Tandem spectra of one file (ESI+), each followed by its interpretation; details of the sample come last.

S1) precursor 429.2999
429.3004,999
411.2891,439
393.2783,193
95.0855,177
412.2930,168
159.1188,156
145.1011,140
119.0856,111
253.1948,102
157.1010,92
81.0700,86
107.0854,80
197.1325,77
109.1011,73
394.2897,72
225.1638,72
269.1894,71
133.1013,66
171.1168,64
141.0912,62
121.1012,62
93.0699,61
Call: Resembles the [M+H-2H2O]+ spectrum of 3a,4b,7a-trihydroxy-5b-cholanoic acid (CC(CCC(=O)O)C1CCC2C3C(O)CC4C(O)C(O)CCC4(C)C3CCC12C, m/z 373.2737); the precursor differs by +C3H4O. That gives C27H41O4+. Treat the relationship as a lead only. Eluted at 3.8 min.
Annotated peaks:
- m/z 429.3004 C27H41O4+ (precursor)
- m/z 411.2891 C27H39O3+ loss of H2O
- m/z 393.2783 C27H37O2+ loss of 2 H2O
- m/z 269.1894 C19H25O+
- m/z 225.1638 C17H21+
- m/z 171.1168 C13H15+
- m/z 157.1010 C12H13+
- m/z 145.1011 C11H13+
- m/z 133.1013 C10H13+
- m/z 121.1012 C9H13+
- m/z 119.0856 C9H11+
- m/z 109.1011 C8H13+
- m/z 107.0854 C8H11+
- m/z 95.0855 C7H11+

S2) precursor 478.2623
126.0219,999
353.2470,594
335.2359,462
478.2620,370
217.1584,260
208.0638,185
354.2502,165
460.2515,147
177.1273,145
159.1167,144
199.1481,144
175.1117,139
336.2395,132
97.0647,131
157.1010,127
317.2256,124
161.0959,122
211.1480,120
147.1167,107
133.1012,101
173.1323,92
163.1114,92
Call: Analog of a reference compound (CC(CCC(=O)NCCS(=O)(=O)O)C1CCC2C3C=CC4CC(=O)CCC4(C)C3CC(O)C12C); mass difference -18.0106, -H2O. That gives C26H40NO5S+. The formula is firmer than the structure. Eluted at 4.2 min.
Annotated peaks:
- m/z 478.2620 C26H40NO5S+ (precursor)
- m/z 460.2515 C26H38NO4S+ loss of H2O
- m/z 353.2470 C24H33O2+
- m/z 335.2359 C24H31O+
- m/z 317.2256 C24H29+
- m/z 211.1480 C16H19+
- m/z 208.0638 C7H14NO4S+
- m/z 199.1481 C15H19+
- m/z 175.1117 C12H15O+
- m/z 173.1323 C13H17+
- m/z 159.1167 C12H15+
- m/z 157.1010 C12H13+
- m/z 147.1167 C11H15+
- m/z 133.1012 C10H13+
- m/z 126.0219 C2H8NO3S+

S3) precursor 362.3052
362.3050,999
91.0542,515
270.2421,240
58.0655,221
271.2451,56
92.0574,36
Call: The ion is C23H40NO2+. (p = 1.00). Eluted at 4.4 min.
Annotated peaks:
- m/z 362.3050 C23H40NO2+ (precursor)
- m/z 270.2421 C16H32NO2+ loss of C7H8
- m/z 91.0542 C7H7+
- m/z 58.0655 C3H8N+

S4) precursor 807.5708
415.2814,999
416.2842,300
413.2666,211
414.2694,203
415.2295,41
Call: The ion is C48H80NaO8+. Likely class: Steroids and steroid derivatives. (p = 1.00). Eluted at 4.8 min.
Annotated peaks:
- m/z 415.2814 C24H40NaO4+
- m/z 415.2295 C19H36NaO8+

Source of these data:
Organism: Mus musculus
Acquired on: Q-Exactive
Preparation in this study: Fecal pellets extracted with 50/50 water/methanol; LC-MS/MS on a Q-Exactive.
Material: feces
Latitude and longitude as deposited: 32.84 N, 117.26 W
Genotype: LDLR knockout
Extract: 50/50 water/methanol
Cage: 8
Medium: high-fat diet
Time: collection 8
Dose: 6 weeks
Setting: On counter
Treatment: room air control
Project: Mouse Fecal Metabolites
